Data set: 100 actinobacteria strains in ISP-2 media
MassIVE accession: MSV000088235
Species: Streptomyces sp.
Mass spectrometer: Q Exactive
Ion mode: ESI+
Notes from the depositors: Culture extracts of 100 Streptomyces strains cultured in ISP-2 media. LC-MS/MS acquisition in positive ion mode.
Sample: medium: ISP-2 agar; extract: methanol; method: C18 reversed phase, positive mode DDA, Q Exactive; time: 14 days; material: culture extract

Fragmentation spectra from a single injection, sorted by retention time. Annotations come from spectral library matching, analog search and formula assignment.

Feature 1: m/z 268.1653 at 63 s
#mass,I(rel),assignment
209.128,999,C11H17N2O2+ (loss of C2H5NO)
268.165,971,precursor
226.155,541,C11H20N3O2+ (loss of C2H2O)
210.132,63,
250.155,44,C13H20N3O2+ (loss of H2O)
Result: Composition C13H22N3O3+; not identified further. Estimated probability 1.00.

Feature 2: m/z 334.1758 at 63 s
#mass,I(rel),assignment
275.139,999,C15H19N2O3+ (loss of C2H5NO)
292.165,814,C15H22N3O3+ (loss of C2H2O)
334.176,776,precursor
274.155,110,C15H20N3O2+ (loss of C2H4O2)
276.143,77,
126.091,71,C7H12NO+
293.169,66,
247.144,45,C14H19N2O2+ (loss of C3H5NO2)
Result: Ion C17H24N3O4+, likely [M+H]+ of C17H23N3O4; structure open. Class: Carboxylic acids and derivatives. Estimated probability 0.94.

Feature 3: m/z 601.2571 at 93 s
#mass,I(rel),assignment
538.225,999,C22H32N7O9+ (loss of CH5NO2)
566.220,839,C23H32N7O10+ (loss of H2O + NH3)
548.210,520,C23H30N7O9+ (loss of 2 H2O + NH3)
583.247,492,C23H35N8O10+ (loss of H2O)
396.115,488,C15H18N5O8+
481.204,479,C20H29N6O8+
260.088,446,
556.236,418,C22H34N7O10+ (loss of CH3NO)
368.120,403,
316.125,402,
Result: Ion C23H37N8O11+, likely [M+H]+ of C23H36N8O11; structure open. Estimated probability 0.93.

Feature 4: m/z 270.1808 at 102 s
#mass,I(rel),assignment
270.181,999,precursor
211.144,949,C11H19N2O2+ (loss of C2H5NO)
228.171,778,C11H22N3O2+ (loss of C2H2O)
210.160,69,C11H20N3O+ (loss of C2H4O2)
126.091,64,C7H12NO+
212.147,49,
183.149,47,C10H19N2O+ (loss of C3H5NO2)
242.186,44,C12H24N3O2+ (loss of CO)
229.174,40,
Result: Composition C13H24N3O3+; not identified further. Estimated probability 0.99.

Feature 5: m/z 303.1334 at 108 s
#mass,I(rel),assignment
285.123,999,C16H17N2O3+ (loss of H2O)
303.134,562,precursor
195.092,203,C13H11N2+
286.127,82,
148.060,53,C5H10NO4+
Result: Composition C16H19N2O4+; not identified further. Estimated probability 0.99.
Candidates for C16H18N2O4 [M+H]+, with the chance of each: Aspergillspin B, OCC(O)C(O)CC(O)c1nccc2c1[nH]c1ccccc12 0.39; not listed 0.61

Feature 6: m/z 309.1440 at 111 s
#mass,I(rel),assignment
204.102,999,C12H14NO2+
121.065,661,C8H9O+
130.050,432,C5H8NO3+
249.123,370,C13H17N2O3+ (loss of C2H4O2)
138.091,335,C8H12NO+
221.128,264,C12H17N2O2+ (loss of C3H4O3)
267.134,170,C13H19N2O4+ (loss of C2H2O)
263.139,142,C14H19N2O3+ (loss of CH2O2)
172.060,106,C7H10NO4+
250.107,106,C13H16NO4+ (loss of C2H5NO)
Result: Ion C15H21N2O5+, likely [M+H]+ of C15H20N2O5; structure open. Class: Carboxylic acids and derivatives. Estimated probability 0.99.
Candidates for C15H20N2O5 [M+H]+, with the chance of each: CC(=O)NC(CCC(=O)NCCc1ccc(O)cc1)C(=O)O (in silico) 0.15; CC(=O)NC(CCC(=O)O)C(=O)NCCc1ccc(O)cc1 0.09; not listed 0.76

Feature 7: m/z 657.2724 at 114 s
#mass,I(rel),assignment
332.145,999,
152.057,383,C5H6N5O+
185.092,383,C8H13N2O3+
235.092,206,C8H15N2O6+
157.097,144,C7H13N2O2+
314.134,126,C13H20N3O6+
333.149,66,
Result: Composition C27H41N6O13+; not identified further. Class: Peptidomimetics. Estimated probability 0.96.

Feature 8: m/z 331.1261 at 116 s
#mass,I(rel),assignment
331.126,999,precursor
194.042,467,C7H9NNaO4+
243.110,70,C12H16N2NaO2+ (loss of C3H4O3)
271.105,54,C13H16N2NaO3+ (loss of C2H4O2)
289.116,35,C13H18N2NaO4+ (loss of C2H2O)
152.032,34,C5H7NNaO3+
130.065,24,C9H8N+
195.046,23,
189.123,22,C8H17N2O3+
126.091,21,C7H12NO+
Result: Ion C15H20N2NaO5+, likely [M+Na]+ of C15H20N2O5; structure open. Estimated probability 0.97.
Candidates for C15H20N2O5 [M+Na]+, with the chance of each: CC(=O)NC(CCC(=O)O)C(=O)NCCc1ccc(O)cc1 0.24; CC(=O)NC(CCC(=O)NCCc1ccc(O)cc1)C(=O)O (in silico) 0.09; not listed 0.67

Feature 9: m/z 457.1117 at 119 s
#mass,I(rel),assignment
439.101,999,C17H20N4O8P+ (loss of H2O)
359.135,548,C17H19N4O5+ (loss of H3PO4)
243.087,219,
421.090,183,C17H18N4O7P+ (loss of 2 H2O)
396.095,147,C16H19N3O7P+ (loss of CH3NO2)
440.105,134,
414.106,126,
341.124,108,
457.110,104,precursor
360.138,66,
Result: Level 3: C17H21N4O9P | [M+H]+ | flavin mononucleotide or isomer | Cc1cc2nc3c(O)nc(=O)nc-3n(CC(O)C(O)C(O)COP(=O)(O)O)c2cc1C

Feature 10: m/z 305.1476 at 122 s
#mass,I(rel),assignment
112.076,999,C6H10NO+
305.150,392,precursor
208.097,161,C11H14NO3+ (loss of C5H7NO)
259.144,102,C15H19N2O2+ (loss of CH2O2)
262.155,51,
Result: Ion C16H21N2O4+, likely [M+H]+ of C16H20N2O4; structure open. Class: Carboxylic acids and derivatives. Estimated probability 0.97.
Candidates for C16H20N2O4 [M+H]+, with the chance of each: CC(=O)N1CCCC1C(=O)NC(Cc1ccccc1)C(=O)O 0.23; CC(=O)NC(Cc1ccccc1)C(=O)N1CCCC1C(=O)O 0.04; not listed 0.73

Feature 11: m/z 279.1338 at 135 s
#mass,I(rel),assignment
175.123,999,C11H15N2+
148.112,506,C10H14N+
122.060,274,C7H8NO+
237.123,267,C12H17N2O3+ (loss of C2H2O)
191.118,249,C11H15N2O+ (loss of C3H4O3)
192.102,241,C11H14NO2+ (loss of C3H5NO2)
134.096,235,C9H12N+
146.096,219,C10H12N+
219.113,177,C12H15N2O2+ (loss of C2H4O2)
128.071,155,C6H10NO2+
Result: Ion C14H19N2O4+, likely [M+H]+ of C14H18N2O4; structure open. Estimated probability 0.82.

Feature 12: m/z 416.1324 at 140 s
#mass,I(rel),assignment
204.124,999,C10H14N5+
136.062,260,C5H6N5+
416.133,238,precursor
148.062,182,C6H6N5+
398.122,63,C15H21N5O6P+ (loss of H2O)
205.128,44,
Result: Ion C15H23N5O7P+, likely [M+H]+ of C15H22N5O7P; structure open. Class: Purine nucleotides. Estimated probability 0.98.
Candidates for C15H22N5O7P [M+H]+, with the chance of each: CC(C)=CCNc1ncnc2c1ncn2C1OC(CO)C(OP(=O)(O)O)C1O (in silico) 0.13; CC(C)=CCNc1ncnc2c1ncn2C1OC(CO)C(O)C1OP(=O)(O)O (in silico) 0.03; not listed 0.84

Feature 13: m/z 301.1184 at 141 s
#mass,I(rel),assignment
283.108,999,C16H15N2O3+ (loss of H2O)
301.118,349,precursor
282.124,110,
284.111,91,
285.123,50,
239.081,43,C14H11N2O2+ (loss of C2H6O2)
159.092,40,C10H11N2+
Result: Tentative composition C16H17N2O4+. Estimated probability 0.80.

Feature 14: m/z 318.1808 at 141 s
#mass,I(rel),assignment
259.144,999,C15H19N2O2+ (loss of C2H5NO)
276.170,816,C15H22N3O2+ (loss of C2H2O)
318.181,698,precursor
260.147,96,
273.087,87,
258.160,86,C15H20N3O+ (loss of C2H4O2)
277.174,76,
255.076,66,
126.091,57,C7H12NO+
231.149,45,C14H19N2O+ (loss of C3H5NO2)
Result: Ion C17H24N3O3+, likely [M+H]+ of C17H23N3O3; structure open. Class: Carboxylic acids and derivatives. Estimated probability 0.98.
Candidates for C17H23N3O3 [M+H]+, with the chance of each: CC(=O)NCCCCC1NC(=O)C(Cc2ccccc2)NC1=O (in silico) 0.17; not listed 0.83

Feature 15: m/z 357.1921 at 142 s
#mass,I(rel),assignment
130.065,999,C9H8N+
228.134,710,C10H18N3O3+
357.192,533,precursor
298.155,288,C17H20N3O2+ (loss of C2H5NO)
315.181,244,C17H23N4O2+ (loss of C2H2O)
186.124,131,C8H16N3O2+
226.118,107,C10H16N3O3+
169.097,91,C8H13N2O2+
170.060,76,C11H8NO+
188.139,64,C8H18N3O2+
Result: Ion C19H25N4O3+, likely [M+H]+ of C19H24N4O3; structure open. Estimated probability 0.94.
Candidates for C19H24N4O3 [M+H]+, with the chance of each: CC(=O)NCCCCC1NC(=O)C(Cc2c[nH]c3ccccc23)NC1=O (in silico) 0.16; not listed 0.84

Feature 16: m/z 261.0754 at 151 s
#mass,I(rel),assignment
261.076,999,precursor
149.023,258,C8H5O3+
185.060,108,C12H9O2+ (loss of C2H4O3)
243.065,37,C14H11O4+ (loss of H2O)
129.070,17,C10H9+
215.118,17,
201.054,15,C12H9O3+ (loss of C2H4O2)
198.113,15,
215.070,13,C13H11O3+ (loss of CH2O2)
157.065,12,C11H9O+
Result: Composition C14H13O5+; not identified further. Estimated probability 0.99.

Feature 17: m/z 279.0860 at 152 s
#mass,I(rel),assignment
191.070,999,C11H11O3+ (loss of C3H4O3)
261.076,707,C14H13O5+ (loss of H2O)
149.023,464,C8H5O3+
219.065,181,C12H11O4+ (loss of C2H4O2)
185.060,82,C12H9O2+ (loss of C2H6O4)
192.073,52,
262.079,48,
Result: Composition C14H15O6+; not identified further. Estimated probability 1.00.

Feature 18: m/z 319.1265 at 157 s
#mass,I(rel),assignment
319.126,999,precursor
231.110,214,C11H16N2NaO2+ (loss of C3H4O3)
232.095,32,C11H15NNaO3+ (loss of C3H5NO2)
277.116,21,C12H18N2NaO4+ (loss of C2H2O)
166.086,17,C9H12NO2+
232.114,14,
120.081,14,C8H10N+
301.117,13,C14H18N2NaO4+ (loss of H2O)
278.135,11,
261.121,9,C12H18N2NaO3+ (loss of C2H2O2)
Result: Ion C14H20N2NaO5+, likely [M+Na]+ of C14H20N2O5; structure open. Class: Carboxylic acids and derivatives. Estimated probability 0.93.

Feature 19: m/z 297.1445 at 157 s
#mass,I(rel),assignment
192.102,999,C11H14NO2+
239.139,730,C12H19N2O3+ (loss of C2H2O2)
134.096,630,C9H12N+
197.128,230,C10H17N2O2+
255.134,220,C12H19N2O4+ (loss of C2H2O)
251.139,182,C13H19N2O3+ (loss of CH2O2)
209.128,136,C11H17N2O2+ (loss of C3H4O3)
279.134,119,C14H19N2O4+ (loss of H2O)
297.144,106,precursor
221.128,60,C12H17N2O2+ (loss of C2H4O3)
Result: Ion C14H21N2O5+, likely [M+H]+ of C14H20N2O5; structure open. Class: Carboxylic acids and derivatives. Estimated probability 0.99.
Candidates for C14H20N2O5 [M+H]+, with the chance of each: CC(=O)NC(CCCCn1cccc1C(=O)CO)C(=O)O (in silico) 0.11; CC(=O)NC(CCCCn1c(C=O)ccc1CO)C(=O)O (in silico) 0.03; not listed 0.86

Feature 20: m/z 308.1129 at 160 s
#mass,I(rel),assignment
262.107,999,C14H16NO4+ (loss of CH2O2)
216.102,634,C13H14NO2+ (loss of C2H4O4)
114.091,198,C6H12NO+
234.112,196,C13H16NO3+ (loss of C2H2O3)
244.097,164,C14H14NO3+ (loss of CH2O2 + H2O)
148.076,161,C9H10NO+
308.113,157,precursor
120.081,141,C8H10N+
198.091,106,C13H12NO+
290.102,100,C15H16NO5+ (loss of H2O)
Result: Ion C15H18NO6+, likely [M+H]+ of C15H17NO6; structure open. Class: Carboxylic acids and derivatives. Estimated probability 0.92.
